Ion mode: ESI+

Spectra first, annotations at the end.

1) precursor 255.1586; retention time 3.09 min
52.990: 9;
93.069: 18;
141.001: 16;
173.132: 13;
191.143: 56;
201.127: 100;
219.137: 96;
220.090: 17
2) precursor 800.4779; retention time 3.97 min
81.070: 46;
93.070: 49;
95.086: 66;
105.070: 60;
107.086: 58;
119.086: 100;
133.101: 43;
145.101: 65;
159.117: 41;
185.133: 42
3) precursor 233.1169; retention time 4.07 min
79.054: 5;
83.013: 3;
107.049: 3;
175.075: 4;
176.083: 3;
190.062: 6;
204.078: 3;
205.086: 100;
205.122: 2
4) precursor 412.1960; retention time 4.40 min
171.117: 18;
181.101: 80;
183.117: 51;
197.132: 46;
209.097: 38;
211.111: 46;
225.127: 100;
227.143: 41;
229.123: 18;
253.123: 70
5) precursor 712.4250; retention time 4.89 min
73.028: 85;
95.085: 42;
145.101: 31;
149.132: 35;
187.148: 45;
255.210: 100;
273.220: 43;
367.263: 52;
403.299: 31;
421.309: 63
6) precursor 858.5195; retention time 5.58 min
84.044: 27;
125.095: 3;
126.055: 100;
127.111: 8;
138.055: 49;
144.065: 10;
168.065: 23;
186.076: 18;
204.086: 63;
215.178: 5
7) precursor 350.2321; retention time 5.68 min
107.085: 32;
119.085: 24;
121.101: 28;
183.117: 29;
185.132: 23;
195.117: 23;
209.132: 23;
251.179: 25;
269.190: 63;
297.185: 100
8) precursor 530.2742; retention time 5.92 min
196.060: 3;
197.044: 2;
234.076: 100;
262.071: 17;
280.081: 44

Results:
1 (255.1586): Ion C14H23O4+, likely [M+H]+ of C14H22O4; structure open.
Peaks:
  219.137 = C14H19O2+ (2 H2O lost)
  201.127 = C14H17O+ (3 H2O lost)
  191.143 = C13H19O+ (CH2O2 + H2O lost)
  173.132 = C13H17+ (CH6O4 lost)
  93.069 = C7H9+
2 (800.4779): Ion C41H70NO14+, likely [M+NH4]+ of C41H66O14; structure open. Class: Prenol lipids.
Peaks:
  185.133 = C14H17+
  159.117 = C12H15+
  145.101 = C11H13+
  133.101 = C10H13+
  119.086 = C9H11+
  107.086 = C8H11+
  105.070 = C8H9+
  95.086 = C7H11+
  93.070 = C7H9+
  81.070 = C6H9+
3 (233.1169): Composition C14H17O3+; not identified further.
Peaks:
  205.086 = C12H13O3+ (C2H4 lost)
  175.075 = C11H11O2+ (C3H6O lost)
  79.054 = C6H7+
4 (412.1960): Composition C20H30NO8+; not identified further. This ion alone may not settle the call.
Peaks:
  253.123 = C17H17O2+
  229.123 = C15H17O2+
  227.143 = C16H19O+
  225.127 = C16H17O+
  211.111 = C15H15O+
  209.097 = C15H13O+
  197.132 = C15H17+
  183.117 = C14H15+
  181.101 = C14H13+
  171.117 = C13H15+
5 (712.4250): Ion C37H62NO12+, likely [M+NH4]+ of C37H58O12; structure open.
Possible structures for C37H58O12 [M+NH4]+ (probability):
  CC(=O)OC(C1CC(C)C(C2(C)CCC34CC35CCC(OC3OCC(O)C(O)C3O)C(C)(C)C5CCC4C2(C)C(=O)O)C(=O)O1)C(C)(C)O (12%)
  not listed (88%)
Peaks:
  367.263 = C25H35O2+
  273.220 = C19H29O+
  255.210 = C19H27+
  187.148 = C14H19+
  149.132 = C11H17+
  145.101 = C11H13+
  95.085 = C7H11+
  73.028 = C3H5O2+
6 (858.5195): Composition C44H76NO15+; not identified further.
Peaks:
  204.086 = C8H14NO5+
  186.076 = C8H12NO4+
  168.065 = C8H10NO3+
  144.065 = C6H10NO3+
  138.055 = C7H8NO2+
  127.111 = C8H15O+
  126.055 = C6H8NO2+
  84.044 = C4H6NO+
7 (350.2321): Ion C20H32NO4+, likely [M+NH4]+ of C20H28O4; structure open.
Peaks:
  297.185 = C20H25O2+ (2 H2O + NH3 lost)
  269.190 = C19H25O+ (CH7NO3 lost)
  251.179 = C19H23+ (CH9NO4 lost)
  185.132 = C14H17+
  183.117 = C14H15+
  121.101 = C9H13+
  119.085 = C9H11+
  107.085 = C8H11+
8 (530.2742): Composition C29H40NO8+; not identified further.
Peaks:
  280.081 = C13H14NO6+
  262.071 = C13H12NO5+
  234.076 = C12H12NO4+
